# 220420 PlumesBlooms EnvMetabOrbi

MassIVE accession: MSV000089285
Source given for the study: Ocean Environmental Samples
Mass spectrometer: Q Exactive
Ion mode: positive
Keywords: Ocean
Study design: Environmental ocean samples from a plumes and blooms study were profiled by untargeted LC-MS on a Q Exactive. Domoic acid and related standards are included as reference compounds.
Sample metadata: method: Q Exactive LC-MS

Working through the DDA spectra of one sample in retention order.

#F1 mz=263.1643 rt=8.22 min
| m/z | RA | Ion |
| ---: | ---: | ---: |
| 119.0856 | 0.105 | C9H11+ (C7H12O3 lost) |
| 133.1014 | 0.100 | C10H13+ (C6H10O3 lost) |
| 147.0806 | 0.101 | C10H11O+ (C6H12O2 lost) |
| 149.0961 | 0.099 | C10H13O+ (C6H10O2 lost) |
| 157.1014 | 0.070 | C12H13+ (C4H10O3 lost) |
| 159.1167 | 0.085 | C12H15+ (C4H8O3 lost) |
| 161.0962 | 0.132 | C11H13O+ (C5H10O2 lost) |
| 175.1481 | 0.080 | C13H19+ (C3H4O3 lost) |
| 189.0911 | 0.130 | C12H13O2+ (C4H10O lost) |
| 203.1066 | 0.102 |  |
| 203.1431 | 0.111 | C14H19O+ (C2H4O2 lost) |
| 217.1589 | 0.108 | C15H21O+ (CH2O2 lost) |
| 245.1539 | 0.268 | C16H21O2+ (H2O lost) |
| 263.1642 | 1.000 | precursor |
Annotation: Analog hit: artemisinin | CC1CCC2C(C)C(=O)OC3OC4(C)CCC1C32OO4 | [M+H-H2O]+ | delta -1.9793 | +CH2 -O. Ion formula C16H23O3+. The formula is firmer than the structure.

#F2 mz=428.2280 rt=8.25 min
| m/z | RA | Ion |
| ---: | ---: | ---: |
| 99.0441 | 0.469 | C5H7O2+ |
| 255.1383 | 0.488 |  |
| 273.1486 | 0.256 |  |
| 283.1336 | 0.454 | C18H19O3+ (C3H15NO5 lost) |
| 301.1432 | 0.359 | C18H21O4+ (C3H13NO4 lost) |
| 311.1278 | 0.217 | C19H19O4+ (C2H15NO4 lost) |
| 315.1595 | 0.525 | C19H23O4+ (C2H11NO4 lost) |
| 329.1386 | 0.384 | C19H21O5+ (C2H13NO3 lost) |
| 333.1705 | 0.315 | C19H25O5+ (C2H9NO3 lost) |
| 343.1543 | 0.338 | C20H23O5+ (CH11NO3 lost) |
| 361.1648 | 0.682 | C20H25O6+ (CH9NO2 lost) |
| 379.1753 | 0.557 | C20H27O7+ (CH7NO lost) |
| 393.1907 | 1.000 | C21H29O7+ (H2O + NH3 lost) |
| 411.2054 | 0.303 |  |
Annotation: Ion C21H34NO8+, likely [M+NH4]+ of C21H30O8; structure open. (p = 0.96)

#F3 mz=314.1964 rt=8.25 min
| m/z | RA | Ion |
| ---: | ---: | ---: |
| 121.1011 | 0.089 | C9H13+ (C7H15NO5 lost) |
| 133.1012 | 0.106 | C10H13+ (C6H15NO5 lost) |
| 144.1019 | 0.201 |  |
| 145.1012 | 0.218 | C11H13+ (C5H15NO5 lost) |
| 162.1125 | 0.094 | C7H16NO3+ (C9H12O2 lost) |
| 163.1118 | 0.264 | C11H15O+ (C5H13NO4 lost) |
| 173.1326 | 0.420 | C13H17+ (C3H11NO5 lost) |
| 195.1014 | 0.122 | C11H15O3+ (C5H13NO2 lost) |
| 201.1275 | 0.082 | C14H17O+ (C2H11NO4 lost) |
| 219.1381 | 0.266 | C14H19O2+ (C2H9NO3 lost) |
| 223.1330 | 0.091 | C13H19O3+ (C3H9NO2 lost) |
| 237.1487 | 1.000 | C14H21O3+ (C2H7NO2 lost) |
| 265.1436 | 0.071 | C15H21O4+ (CH7NO lost) |
| 297.1697 | 0.089 | C16H25O5+ (NH3 lost) |
Annotation: The ion is C16H28NO5+. (p = 1.00)

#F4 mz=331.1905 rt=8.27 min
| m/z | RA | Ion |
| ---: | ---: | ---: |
| 107.0855 | 0.213 | C8H11+ |
| 109.0650 | 0.185 | C7H9O+ |
| 119.0856 | 0.205 | C9H11+ |
| 135.0805 | 0.377 | C9H11O+ (C11H16O3 lost) |
| 149.0961 | 0.216 | C10H13O+ (C10H14O3 lost) |
| 151.0754 | 0.211 | C9H11O2+ (C11H16O2 lost) |
| 153.0913 | 0.228 | C9H13O2+ (C11H14O2 lost) |
| 161.0964 | 0.181 | C11H13O+ (C9H14O3 lost) |
| 163.0759 | 0.210 | C10H11O2+ (C10H16O2 lost) |
| 271.1331 | 0.187 | C17H19O3+ (C3H8O lost) |
| 271.1701 | 0.212 | C18H23O2+ (C2H4O2 lost) |
| 285.1848 | 0.259 | C19H25O2+ (CH2O2 lost) |
| 313.1798 | 0.329 | C20H25O3+ (H2O lost) |
| 331.1904 | 1.000 | precursor |
Annotation: The ion is C20H27O4+. (p = 1.00)

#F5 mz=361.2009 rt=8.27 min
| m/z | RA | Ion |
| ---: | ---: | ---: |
| 109.0650 | 0.349 | C7H9O+ |
| 119.0856 | 0.283 | C9H11+ |
| 133.1014 | 0.292 | C10H13+ |
| 149.0593 | 0.262 | C9H9O2+ |
| 151.1117 | 0.364 | C10H15O+ |
| 173.0963 | 0.265 | C12H13O+ (C9H16O4 lost) |
| 269.1538 | 0.348 | C18H21O2+ (C3H8O3 lost) |
| 283.1688 | 0.343 | C19H23O2+ (C2H6O3 lost) |
| 287.1642 | 0.569 | C18H23O3+ (C3H6O2 lost) |
| 301.1791 | 0.282 |  |
| 329.1370 | 0.261 |  |
| 329.1748 | 0.800 | C20H25O4+ (CH4O lost) |
| 343.1903 | 0.377 | C21H27O4+ (H2O lost) |
| 361.2008 | 1.000 | precursor |
Annotation: The ion is C21H29O5+. (p = 1.00)

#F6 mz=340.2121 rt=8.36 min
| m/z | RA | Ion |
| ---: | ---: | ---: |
| 217.1228 | 0.288 |  |
| 245.1182 | 0.176 | C15H17O3+ (C3H13NO2 lost) |
| 245.1541 | 0.274 | C16H21O2+ (C2H9NO3 lost) |
| 259.1701 | 0.198 | C17H23O2+ (CH7NO3 lost) |
| 263.1291 | 0.170 |  |
| 273.1488 | 0.178 | C17H21O3+ (CH9NO2 lost) |
| 277.1437 | 0.173 | C16H21O4+ (C2H9NO lost) |
| 277.1798 | 0.207 | C17H25O3+ (CH5NO2 lost) |
| 287.1648 | 0.223 | C18H23O3+ (2 H2O + NH3 lost) |
| 291.1229 | 0.172 |  |
| 291.1593 | 0.196 | C17H23O4+ (CH7NO lost) |
| 305.1747 | 1.000 | C18H25O4+ (H2O + NH3 lost) |
| 323.1478 | 0.285 |  |
| 323.1855 | 0.555 | C18H27O5+ (NH3 lost) |
Annotation: Ion C18H30NO5+, likely [M+NH4]+ of C18H26O5; structure open. (p = 0.96)

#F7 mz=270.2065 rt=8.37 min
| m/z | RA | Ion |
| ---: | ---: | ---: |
| 81.0701 | 0.303 | C6H9+ (C9H19NO3 lost) |
| 83.0858 | 0.158 | C6H11+ (C9H17NO3 lost) |
| 95.0856 | 0.352 | C7H11+ (C8H17NO3 lost) |
| 107.0856 | 0.167 | C8H11+ (C7H17NO3 lost) |
| 109.1013 | 0.430 | C8H13+ (C7H15NO3 lost) |
| 119.0856 | 0.177 | C9H11+ (C6H17NO3 lost) |
| 121.1012 | 0.142 | C9H13+ (C6H15NO3 lost) |
| 123.1169 | 0.319 | C9H15+ (C6H13NO3 lost) |
| 133.1013 | 0.337 | C10H13+ (C5H15NO3 lost) |
| 147.1170 | 0.173 | C11H15+ (C4H13NO3 lost) |
| 189.1639 | 0.966 | C14H21+ (CH7NO3 lost) |
| 207.1745 | 0.600 | C14H23O+ (CH5NO2 lost) |
| 224.2011 | 0.839 | C14H26NO+ (CH2O2 lost) |
| 252.1960 | 1.000 | C15H26NO2+ (H2O lost) |
Annotation: The ion is C15H28NO3+. (p = 1.00)

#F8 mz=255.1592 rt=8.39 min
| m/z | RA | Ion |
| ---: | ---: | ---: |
| 95.0856 | 0.079 | C7H11+ (C7H12O4 lost) |
| 107.0856 | 0.068 | C8H11+ (C6H12O4 lost) |
| 109.1014 | 0.169 | C8H13+ (C6H10O4 lost) |
| 135.0807 | 0.070 | C9H11O+ (C5H12O3 lost) |
| 137.0963 | 0.079 | C9H13O+ (C5H10O3 lost) |
| 139.0756 | 0.125 | C8H11O2+ (C6H12O2 lost) |
| 149.1329 | 0.100 | C11H17+ (C3H6O4 lost) |
| 151.1484 | 0.099 | C11H19+ (C3H4O4 lost) |
| 163.1121 | 0.052 | C11H15O+ (C3H8O3 lost) |
| 167.1432 | 0.074 | C11H19O+ (C3H4O3 lost) |
| 177.1274 | 0.056 | C12H17O+ (C2H6O3 lost) |
| 195.1382 | 1.000 | C12H19O2+ (C2H4O2 lost) |
| 223.1329 | 0.066 | C13H19O3+ (CH4O lost) |
| 255.1602 | 0.103 | precursor |
Annotation: The ion is C14H23O4+. (p = 0.99)

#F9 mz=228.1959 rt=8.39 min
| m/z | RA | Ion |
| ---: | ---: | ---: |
| 81.0701 | 0.258 | C6H9+ (C7H17NO2 lost) |
| 83.0857 | 0.072 | C6H11+ (C7H15NO2 lost) |
| 93.0700 | 0.074 | C7H9+ (C6H17NO2 lost) |
| 95.0856 | 0.371 | C7H11+ (C6H15NO2 lost) |
| 97.0649 | 0.065 | C6H9O+ (C7H17NO lost) |
| 105.0700 | 0.070 | C8H9+ (C5H17NO2 lost) |
| 109.1013 | 0.082 | C8H13+ (C5H13NO2 lost) |
| 119.0856 | 0.125 | C9H11+ (C4H15NO2 lost) |
| 133.1013 | 0.119 | C10H13+ (C3H13NO2 lost) |
| 161.1327 | 0.195 | C12H17+ (CH9NO2 lost) |
| 179.1432 | 0.072 | C12H19O+ (CH7NO lost) |
| 196.1697 | 0.262 | C12H22NO+ (CH4O lost) |
| 211.1694 | 0.132 | C13H23O2+ (NH3 lost) |
| 228.1960 | 1.000 | precursor |
Annotation: Ion C13H26NO2+, likely [M+H]+ of C13H25NO2; structure open. (p = 0.89)

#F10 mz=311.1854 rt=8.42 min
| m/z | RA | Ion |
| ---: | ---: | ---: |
| 95.0857 | 0.305 | C7H11+ |
| 101.0598 | 0.323 | C5H9O2+ |
| 109.0648 | 0.249 | C7H9O+ |
| 123.0805 | 0.224 | C8H11O+ (C9H16O4 lost) |
| 129.0546 | 0.222 | C6H9O3+ (C11H18O2 lost) |
| 209.1171 | 1.000 | C12H17O3+ (C5H10O2 lost) |
| 233.1541 | 0.237 | C15H21O2+ (C2H6O3 lost) |
| 237.1115 | 0.926 | C13H17O4+ (C4H10O lost) |
| 261.1504 | 0.286 |  |
| 265.1796 | 0.436 | C16H25O3+ (CH2O2 lost) |
| 293.1730 | 0.489 |  |
| 295.2034 | 0.234 |  |
| 302.2120 | 0.415 |  |
| 311.1852 | 0.827 | precursor |
Annotation: The ion is C17H27O5+. (p = 0.98)

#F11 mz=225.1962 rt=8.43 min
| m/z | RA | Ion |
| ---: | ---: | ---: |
| 83.0857 | 0.043 | C6H11+ (C7H14N2O lost) |
| 100.1121 | 0.379 | C6H14N+ (C7H11NO lost) |
| 109.0648 | 0.007 |  |
| 123.0804 | 0.006 |  |
| 143.1180 | 0.068 | C7H15N2O+ (C6H10 lost) |
| 151.0754 | 0.006 |  |
| 151.1119 | 0.005 |  |
| 165.0910 | 0.014 |  |
| 165.1275 | 0.009 |  |
| 193.1223 | 0.014 |  |
| 225.1962 | 1.000 | precursor |
Annotation: The ion is C13H25N2O+. (p = 1.00)

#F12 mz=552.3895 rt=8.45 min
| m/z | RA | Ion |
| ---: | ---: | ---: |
| 81.0703 | 0.059 | C6H9+ |
| 95.0492 | 0.195 | C6H7O+ |
| 95.0856 | 0.068 | C7H11+ |
| 123.0806 | 0.126 | C8H11O+ |
| 156.1023 | 0.065 | C8H14NO2+ |
| 181.1224 | 0.080 | C11H17O2+ |
| 218.1541 | 0.066 | C14H20NO+ |
| 236.1650 | 0.388 | C14H22NO2+ |
| 292.1908 | 0.126 | C17H26NO3+ |
| 310.2017 | 0.419 | C17H28NO4+ |
| 478.3546 | 0.062 | C28H48NO5+ (C3H6O2 lost) |
| 516.3725 | 0.055 |  |
| 534.3793 | 0.240 | C31H52NO6+ (H2O lost) |
| 552.3901 | 1.000 | precursor |
Annotation: The ion is C31H54NO7+. (p = 0.98)

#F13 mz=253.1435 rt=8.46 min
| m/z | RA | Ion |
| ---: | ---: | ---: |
| 97.0649 | 0.513 | C6H9O+ (C8H12O3 lost) |
| 123.0442 | 0.452 | C7H7O2+ (C7H14O2 lost) |
| 125.0599 | 0.385 | C7H9O2+ (C7H12O2 lost) |
| 129.0911 | 0.699 | C7H13O2+ (C7H8O2 lost) |
| 147.0806 | 0.187 | C10H11O+ (C4H10O3 lost) |
| 151.0391 | 0.312 | C8H7O3+ (C6H14O lost) |
| 161.1329 | 0.187 | C12H17+ (C2H4O4 lost) |
| 175.1118 | 0.193 | C12H15O+ (C2H6O3 lost) |
| 179.1067 | 0.304 | C11H15O2+ (C3H6O2 lost) |
| 189.1274 | 0.182 | C13H17O+ (CH2O2 + H2O lost) |
| 193.1226 | 0.360 | C12H17O2+ (C2H4O2 lost) |
| 221.1176 | 1.000 | C13H17O3+ (CH4O lost) |
| 235.1332 | 0.212 | C14H19O3+ (H2O lost) |
| 253.1430 | 0.566 | precursor |
Annotation: The ion is C14H21O4+. (p = 1.00)

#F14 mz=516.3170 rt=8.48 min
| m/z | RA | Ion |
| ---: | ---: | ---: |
| 93.0700 | 0.163 | C7H9+ |
| 107.0855 | 0.169 | C8H11+ |
| 123.0804 | 0.159 | C8H11O+ |
| 129.0544 | 0.175 | C6H9O3+ |
| 135.0805 | 0.223 | C9H11O+ |
| 367.2279 | 0.171 | C24H31O3+ (C2H15NO6 lost) |
| 385.2382 | 0.381 | C24H33O4+ (C2H13NO5 lost) |
| 389.2355 | 0.176 |  |
| 395.2222 | 0.399 |  |
| 413.2332 | 0.947 | C25H33O5+ (CH13NO4 lost) |
| 431.2437 | 1.000 | C25H35O6+ (CH11NO3 lost) |
| 449.2561 | 0.474 |  |
| 463.2684 | 0.162 | C26H39O7+ (2 H2O + NH3 lost) |
| 467.2635 | 0.150 | C25H39O8+ (CH7NO lost) |
Annotation: Ion C26H46NO9+, likely [M+NH4]+ of C26H42O9; structure open. (p = 0.96)

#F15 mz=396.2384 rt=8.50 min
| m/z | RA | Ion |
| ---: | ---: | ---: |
| 121.1013 | 0.114 | C9H13+ |
| 159.1171 | 0.120 | C12H15+ |
| 161.1327 | 0.059 | C12H17+ |
| 201.1276 | 0.089 | C14H17O+ (C7H17NO5 lost) |
| 205.1225 | 0.082 | C13H17O2+ (C8H17NO4 lost) |
| 221.1538 | 0.220 | C14H21O2+ (C7H13NO4 lost) |
| 229.1226 | 0.096 |  |
| 245.1539 | 0.095 | C16H21O2+ (C5H13NO4 lost) |
| 247.1332 | 0.104 | C15H19O3+ (C6H15NO3 lost) |
| 269.1536 | 0.054 | C18H21O2+ (C3H13NO4 lost) |
| 287.1642 | 0.067 | C18H23O3+ (C3H11NO3 lost) |
| 329.1743 | 0.073 | C20H25O4+ (CH9NO2 lost) |
| 347.1857 | 1.000 | C20H27O5+ (CH7NO lost) |
| 361.2013 | 0.075 | C21H29O5+ (H2O + NH3 lost) |
Annotation: Ion C21H34NO6+, likely [M+NH4]+ of C21H30O6; structure open. (p = 0.99)

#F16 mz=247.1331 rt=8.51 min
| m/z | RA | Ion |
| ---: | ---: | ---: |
| 124.0871 | 0.151 |  |
| 145.1014 | 0.028 |  |
| 149.0598 | 0.033 |  |
| 168.0937 | 0.026 |  |
| 169.1013 | 0.528 | C13H13+ (C2H6O3 lost) |
| 171.0806 | 0.104 | C12H11O+ (C3H8O2 lost) |
| 183.1170 | 0.265 | C14H15+ (CH2O2 + H2O lost) |
| 187.1118 | 0.125 | C13H15O+ (C2H4O2 lost) |
| 189.0917 | 0.024 |  |
| 193.1013 | 0.048 | C15H13+ (3 H2O lost) |
| 196.0885 | 0.031 |  |
| 211.1119 | 1.000 | C15H15O+ (2 H2O lost) |
| 229.1226 | 0.297 | C15H17O2+ (H2O lost) |
| 247.1331 | 0.922 | precursor |
Annotation: The ion is C15H19O3+. (p = 1.00)

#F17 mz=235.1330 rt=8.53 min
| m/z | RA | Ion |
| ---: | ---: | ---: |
| 95.0857 | 0.439 | C7H11+ (C7H8O3 lost) |
| 119.0856 | 0.146 | C9H11+ (C5H8O3 lost) |
| 133.1012 | 0.150 | C10H13+ (C4H6O3 lost) |
| 143.0857 | 0.135 | C11H11+ (C3H8O3 lost) |
| 147.1168 | 0.114 | C11H15+ (C3H4O3 lost) |
| 151.0756 | 1.000 | C9H11O2+ (C5H8O lost) |
| 161.0963 | 0.123 | C11H13O+ (C3H6O2 lost) |
| 163.0754 | 0.186 | C10H11O2+ (C4H8O lost) |
| 175.1119 | 0.451 | C12H15O+ (C2H4O2 lost) |
| 179.0342 | 0.244 |  |
| 183.1017 | 0.361 | C10H15O3+ (C4H4 lost) |
| 203.1068 | 0.322 | C13H15O2+ (CH4O lost) |
| 207.1382 | 0.561 | C13H19O2+ (CO lost) |
| 235.1331 | 0.860 | precursor |
Annotation: The ion is C14H19O3+. (p = 1.00)

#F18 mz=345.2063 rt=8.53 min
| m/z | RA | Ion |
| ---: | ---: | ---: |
| 105.0699 | 0.116 | C8H9+ |
| 121.1012 | 0.058 | C9H13+ |
| 123.0804 | 0.052 | C8H11O+ |
| 133.0648 | 0.080 | C9H9O+ |
| 137.0961 | 0.087 | C9H13O+ |
| 165.0911 | 1.000 | C10H13O2+ (C11H16O2 lost) |
| 211.1118 | 0.047 | C15H15O+ (C6H14O3 lost) |
| 215.1068 | 0.046 | C14H15O2+ (C7H14O2 lost) |
| 253.1587 | 0.045 | C18H21O+ (C3H8O3 lost) |
| 257.1172 | 0.064 | C16H17O3+ (C5H12O lost) |
| 309.1850 | 0.045 | C21H25O2+ (2 H2O lost) |
| 313.1798 | 0.053 | C20H25O3+ (CH4O lost) |
| 327.1956 | 0.050 | C21H27O3+ (H2O lost) |
| 345.2062 | 0.812 | precursor |
Annotation: The ion is C21H29O4+. (p = 1.00)

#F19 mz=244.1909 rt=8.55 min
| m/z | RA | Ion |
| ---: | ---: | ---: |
| 81.0700 | 0.228 | C6H9+ (C7H17NO3 lost) |
| 83.0858 | 0.341 | C6H11+ (C7H15NO3 lost) |
| 85.0650 | 0.337 | C5H9O+ (C8H17NO2 lost) |
| 95.0853 | 0.187 | C7H11+ (C6H15NO3 lost) |
| 97.1011 | 0.238 | C7H13+ (C6H13NO3 lost) |
| 107.0856 | 0.231 | C8H11+ (C5H15NO3 lost) |
| 163.1483 | 0.509 | C12H19+ (CH7NO3 lost) |
| 181.1589 | 0.398 | C12H21O+ (CH5NO2 lost) |
| 191.1431 | 0.391 | C13H19O+ (2 H2O + NH3 lost) |
| 209.1538 | 1.000 | C13H21O2+ (H2O + NH3 lost) |
| 212.1649 | 0.329 | C12H22NO2+ (CH4O lost) |
| 226.1806 | 0.282 | C13H24NO2+ (H2O lost) |
| 226.2169 | 0.322 |  |
| 227.1646 | 0.465 | C13H23O3+ (NH3 lost) |
Annotation: The ion is C13H26NO3+. (p = 1.00)

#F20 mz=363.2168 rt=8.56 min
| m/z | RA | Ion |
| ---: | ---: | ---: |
| 81.0701 | 0.179 | C6H9+ |
| 83.0857 | 0.097 | C6H11+ |
| 95.0493 | 0.114 | C6H7O+ |
| 95.0856 | 0.164 | C7H11+ |
| 109.1014 | 0.130 | C8H13+ |
| 123.0806 | 0.247 | C8H11O+ |
| 129.0549 | 0.140 | C6H9O3+ |
| 151.0755 | 1.000 | C9H11O2+ |
| 189.1275 | 0.277 | C13H17O+ (C8H14O4 lost) |
| 207.1382 | 0.771 | C13H19O2+ (C8H12O3 lost) |
| 303.1595 | 0.085 | C18H23O4+ (C3H8O lost) |
| 345.1696 | 0.175 |  |
| 345.2068 | 0.108 | C21H29O4+ (H2O lost) |
| 363.2170 | 0.461 | precursor |
Annotation: The ion is C21H31O5+. (p = 1.00)

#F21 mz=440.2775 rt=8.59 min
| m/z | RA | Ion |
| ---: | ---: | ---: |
| 86.0966 | 0.161 | C5H12N+ |
| 95.0855 | 0.050 | C7H11+ |
| 104.1071 | 0.943 | C5H14NO+ |
| 135.0805 | 0.048 | C9H11O+ |
| 184.0735 | 1.000 | C5H15NO4P+ |
| 345.1698 | 0.055 |  |
| 363.1794 | 0.047 |  |
| 363.2186 | 0.060 |  |
| 373.1632 | 0.048 |  |
| 377.1967 | 0.047 |  |
| 391.1710 | 0.083 |  |
| 405.1880 | 0.076 |  |
| 422.2664 | 0.088 | C20H41NO6P+ (H2O lost) |
| 440.2783 | 0.219 | precursor |
Annotation: Lipid: LPC 12:0 (C20H42NO7P, [M+H]+).

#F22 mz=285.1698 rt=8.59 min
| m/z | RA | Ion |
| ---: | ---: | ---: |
| 107.0856 | 0.107 | C8H11+ (C7H14O5 lost) |
| 119.0857 | 0.094 | C9H11+ (C6H14O5 lost) |
| 123.0441 | 0.490 | C7H7O2+ (C8H18O3 lost) |
| 147.0803 | 0.106 | C10H11O+ (C5H14O4 lost) |
| 161.1327 | 0.231 | C12H17+ (C3H8O5 lost) |
| 171.1170 | 0.127 | C13H15+ (C2H10O5 lost) |
| 189.1275 | 0.257 | C13H17O+ (C2H8O4 lost) |
| 199.1119 | 0.081 | C14H15O+ (CH10O4 lost) |
| 207.1379 | 0.140 | C13H19O2+ (C2H6O3 lost) |
| 217.1231 | 0.077 | C14H17O2+ (CH8O3 lost) |
| 231.1385 | 0.165 | C15H19O2+ (3 H2O lost) |
| 235.1331 | 0.435 | C14H19O3+ (CH6O2 lost) |
| 240.2322 | 0.215 |  |
| 253.1437 | 1.000 | C14H21O4+ (CH4O lost) |
Annotation: Ion C15H25O5+, likely [M+H]+ of C15H24O5; structure open. (p = 0.97)

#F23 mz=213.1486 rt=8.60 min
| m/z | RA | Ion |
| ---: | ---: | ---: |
| 83.0857 | 0.235 | C6H11+ (C6H10O3 lost) |
| 93.0700 | 0.133 | C7H9+ (C5H12O3 lost) |
| 97.0649 | 0.138 | C6H9O+ (C6H12O2 lost) |
| 107.0857 | 0.115 | C8H11+ (C4H10O3 lost) |
| 111.0805 | 0.121 | C7H11O+ (C5H10O2 lost) |
| 121.1013 | 0.250 | C9H13+ (C3H8O3 lost) |
| 125.0598 | 0.297 | C7H9O2+ (C5H12O lost) |
| 139.0755 | 0.230 | C8H11O2+ (C4H10O lost) |
| 139.1118 | 0.175 | C9H15O+ (C3H6O2 lost) |
| 149.1326 | 0.149 | C11H17+ (CH2O2 + H2O lost) |
| 167.1432 | 0.140 | C11H19O+ (CH2O2 lost) |
| 177.1276 | 0.131 | C12H17O+ (2 H2O lost) |
| 195.1381 | 1.000 | C12H19O2+ (H2O lost) |
| 213.1475 | 0.222 | precursor |
Annotation: Ion C12H21O3+, likely [M+H]+ of C12H20O3; structure open. (p = 0.95)

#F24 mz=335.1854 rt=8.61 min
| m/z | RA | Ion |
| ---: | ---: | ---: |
| 97.0286 | 0.663 | C5H5O2+ |
| 121.0649 | 0.050 | C8H9O+ |
| 123.0806 | 0.039 |  |
| 129.0547 | 0.134 | C6H9O3+ |
| 149.0599 | 0.175 | C9H9O2+ (C10H18O3 lost) |
| 149.0963 | 0.033 |  |
| 191.1068 | 0.038 |  |
| 205.1226 | 0.205 | C13H17O2+ (C6H10O3 lost) |
| 219.1018 | 0.169 | C13H15O3+ (C6H12O2 lost) |
| 233.1175 | 1.000 | C14H17O3+ (C5H10O2 lost) |
| 257.1537 | 0.039 |  |
| 303.1594 | 0.268 | C18H23O4+ (CH4O lost) |
| 317.1752 | 0.035 |  |
| 335.1854 | 0.720 | precursor |
Annotation: The ion is C19H27O5+. (p = 1.00)

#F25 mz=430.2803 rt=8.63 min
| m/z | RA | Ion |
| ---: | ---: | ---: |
| 81.0703 | 0.108 | C6H9+ |
| 85.0286 | 0.679 | C4H5O2+ |
| 95.0858 | 0.145 | C7H11+ |
| 107.0857 | 0.110 | C8H11+ |
| 109.0651 | 0.114 | C7H9O+ |
| 114.0552 | 0.177 |  |
| 119.0858 | 0.107 | C9H11+ |
| 133.1017 | 0.104 | C10H13+ |
| 175.1120 | 0.229 | C12H15O+ |
| 203.1068 | 0.119 | C13H15O2+ |
| 219.0861 | 0.230 | C9H15O6+ |
| 221.1174 | 1.000 | C13H17O3+ |
| 277.1807 | 0.175 |  |
| 395.2442 | 0.855 | C22H35O6+ (H2O + NH3 lost) |
Annotation: The ion is C22H40NO7+. (p = 0.91)

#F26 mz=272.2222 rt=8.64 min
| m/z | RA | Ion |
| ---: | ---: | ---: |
| 81.0702 | 0.059 | C6H9+ (C9H21NO3 lost) |
| 83.0858 | 0.042 | C6H11+ (C9H19NO3 lost) |
| 95.0857 | 0.114 | C7H11+ (C8H19NO3 lost) |
| 109.1014 | 0.077 | C8H13+ (C7H17NO3 lost) |
| 121.1013 | 0.071 | C9H13+ (C6H17NO3 lost) |
| 135.1169 | 0.074 | C10H15+ (C5H15NO3 lost) |
| 138.1279 | 0.047 | C9H16N+ (C6H14O3 lost) |
| 152.1436 | 0.064 | C10H18N+ (C5H12O3 lost) |
| 191.1796 | 0.066 | C14H23+ (CH7NO3 lost) |
| 208.2062 | 0.185 | C14H26N+ (CH2O2 + H2O lost) |
| 209.1903 | 0.042 | C14H25O+ (CH5NO2 lost) |
| 226.2167 | 0.043 | C14H28NO+ (CH2O2 lost) |
| 236.2012 | 0.119 | C15H26NO+ (2 H2O lost) |
| 254.2118 | 1.000 | C15H28NO2+ (H2O lost) |
Annotation: Ion C15H30NO3+, likely [M+H]+ of C15H29NO3; structure open. (p = 0.98).
Chance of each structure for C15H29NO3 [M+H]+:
- 15-amino-15-oxopentadecanoic acid, NC(=O)CCCCCCCCCCCCCC(=O)O (in silico): 0.16
- not listed: 0.84

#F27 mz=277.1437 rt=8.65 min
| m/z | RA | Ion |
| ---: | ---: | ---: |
| 83.0857 | 0.127 | C6H11+ (C10H10O4 lost) |
| 95.0494 | 0.105 | C6H7O+ (C10H14O3 lost) |
| 107.0857 | 0.115 | C8H11+ (C8H10O4 lost) |
| 111.0806 | 0.178 | C7H11O+ (C9H10O3 lost) |
| 123.0442 | 0.373 | C7H7O2+ (C9H14O2 lost) |
| 151.0393 | 0.127 | C8H7O3+ (C8H14O lost) |
| 153.0910 | 0.105 | C9H13O2+ (C7H8O2 lost) |
| 171.1382 | 0.321 |  |
| 193.0860 | 0.136 | C11H13O3+ (C5H8O lost) |
| 217.1227 | 0.112 | C14H17O2+ (C2H4O2 lost) |
| 219.1022 | 0.071 | C13H15O3+ (C3H6O lost) |
| 235.1332 | 0.332 | C14H19O3+ (C2H2O lost) |
| 237.1127 | 0.075 | C13H17O4+ (C3H4 lost) |
| 277.1439 | 1.000 | precursor |
Annotation: The ion is C16H21O4+. (p = 0.99)

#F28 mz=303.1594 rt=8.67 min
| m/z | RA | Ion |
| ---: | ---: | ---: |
| 83.0857 | 0.066 | C6H11+ |
| 107.0856 | 0.061 | C8H11+ (C10H12O4 lost) |
| 161.0601 | 0.064 | C10H9O2+ (C8H14O2 lost) |
| 161.0963 | 0.084 | C11H13O+ (C7H10O3 lost) |
| 175.1119 | 0.066 | C12H15O+ (C6H8O3 lost) |
| 177.0549 | 0.063 | C10H9O3+ (C8H14O lost) |
| 201.0912 | 0.157 | C13H13O2+ (C5H10O2 lost) |
| 202.0990 | 0.152 | C13H14O2+• |
| 203.1068 | 0.276 | C13H15O2+ (C5H8O2 lost) |
| 227.1071 | 0.161 | C15H15O2+ (C3H8O2 lost) |
| 243.1383 | 0.123 | C16H19O2+ (C2H4O2 lost) |
| 245.1176 | 0.718 | C15H17O3+ (C3H6O lost) |
| 261.1488 | 0.193 | C16H21O3+ (C2H2O lost) |
| 303.1597 | 1.000 | precursor |
Annotation: The ion is C18H23O4+. (p = 1.00)

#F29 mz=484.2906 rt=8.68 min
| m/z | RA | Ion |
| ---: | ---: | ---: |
| 101.0599 | 1.000 | C5H9O2+ |
| 107.0860 | 0.030 |  |
| 109.1012 | 0.028 |  |
| 119.0857 | 0.033 |  |
| 135.0806 | 0.040 |  |
| 141.0545 | 0.059 | C7H9O3+ |
| 184.0736 | 0.140 | C9H12O4+• |
| 367.2286 | 0.041 |  |
| 385.2379 | 0.056 | C24H33O4+ (CH9NO4 lost) |
| 395.2221 | 0.069 | C25H31O4+ (H11NO4 lost) |
| 413.2324 | 0.210 | C25H33O5+ (H9NO3 lost) |
| 431.2439 | 0.227 | C25H35O6+ (2 H2O + NH3 lost) |
| 449.2572 | 0.133 |  |
| 467.2643 | 0.052 | C25H39O8+ (NH3 lost) |
Annotation: Ion C25H42NO8+, likely [M+NH4]+ of C25H38O8; structure open. (p = 0.94)

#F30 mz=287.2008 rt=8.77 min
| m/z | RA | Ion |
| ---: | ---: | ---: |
| 95.0857 | 0.092 | C7H11+ (C12H16O2 lost) |
| 105.0698 | 0.089 | C8H9+ (C11H18O2 lost) |
| 107.0857 | 0.976 | C8H11+ (C11H16O2 lost) |
| 121.1015 | 0.090 | C9H13+ (C10H14O2 lost) |
| 133.1012 | 0.084 | C10H13+ (C9H14O2 lost) |
| 145.1015 | 0.087 | C11H13+ (C8H14O2 lost) |
| 159.1168 | 0.114 | C12H15+ (C7H12O2 lost) |
| 185.1323 | 0.086 | C14H17+ (C5H10O2 lost) |
| 187.1124 | 0.101 | C13H15O+ (C6H12O lost) |
| 213.1272 | 0.095 | C15H17O+ (C4H10O lost) |
| 231.1383 | 0.170 | C15H19O2+ (C4H8 lost) |
| 269.1540 | 0.124 |  |
| 269.1898 | 0.102 | C19H25O+ (H2O lost) |
| 287.2008 | 1.000 | precursor |
Annotation: The ion is C19H27O2+. (p = 1.00)

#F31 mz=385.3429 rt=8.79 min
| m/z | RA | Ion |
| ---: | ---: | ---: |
| 81.0701 | 0.021 | C6H9+ |
| 86.0602 | 0.068 | C4H8NO+ |
| 95.0856 | 0.020 | C7H11+ |
| 105.0700 | 0.020 | C8H9+ |
| 119.0854 | 0.019 | C9H11+ |
| 128.0708 | 0.032 | C6H10NO2+ |
| 142.1592 | 0.402 | C9H20N+ |
| 144.0657 | 0.020 | C6H10NO3+ |
| 184.1697 | 0.079 | C11H22NO+ |
| 202.1803 | 0.366 | C11H24NO2+ (C11H21NO lost) |
| 226.1805 | 0.272 | C13H24NO2+ (C9H21NO lost) |
| 244.1912 | 0.115 | C13H26NO3+ (C9H19N lost) |
| 256.1914 | 0.073 | C14H26NO3+ (C8H19N lost) |
| 385.3429 | 1.000 | precursor |
Annotation: Ion C22H45N2O3+, likely [M+H]+ of C22H44N2O3; structure open. (p = 0.92)

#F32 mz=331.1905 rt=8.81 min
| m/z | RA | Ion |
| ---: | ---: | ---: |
| 81.0701 | 0.148 | C6H9+ |
| 93.0700 | 0.141 | C7H9+ |
| 105.0702 | 0.141 | C8H9+ |
| 107.0855 | 0.221 | C8H11+ |
| 119.0858 | 0.173 | C9H11+ |
| 123.0442 | 0.802 | C7H7O2+ |
| 123.0803 | 0.152 | C8H11O+ |
| 131.0858 | 0.145 | C10H11+ |
| 145.1020 | 0.143 | C11H13+ (C9H14O4 lost) |
| 151.0757 | 0.320 | C9H11O2+ (C11H16O2 lost) |
| 157.1011 | 0.146 | C12H13+ (C8H14O4 lost) |
| 229.1221 | 0.235 | C15H17O2+ (C5H10O2 lost) |
| 313.1795 | 0.319 | C20H25O3+ (H2O lost) |
| 331.1902 | 1.000 | precursor |
Annotation: The ion is C20H27O4+. (p = 1.00)

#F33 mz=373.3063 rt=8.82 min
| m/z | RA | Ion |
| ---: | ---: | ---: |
| 81.0701 | 0.030 |  |
| 95.0856 | 0.040 | C7H11+ |
| 97.0650 | 0.015 |  |
| 98.0602 | 0.016 |  |
| 99.0807 | 0.025 |  |
| 107.0857 | 0.019 |  |
| 123.0805 | 0.034 |  |
| 135.1171 | 0.018 |  |
| 140.1071 | 0.214 | C8H14NO+ |
| 141.0910 | 0.041 | C8H13O2+ |
| 158.1178 | 0.963 | C8H16NO2+ |
| 176.1284 | 0.417 | C8H18NO3+ (C12H23NO lost) |
| 310.2380 | 0.163 | C18H32NO3+ (C2H9NO lost) |
| 328.2487 | 1.000 | C18H34NO4+ (C2H7N lost) |
Annotation: Ion formula probably C20H41N2O4+. (p = 0.71)
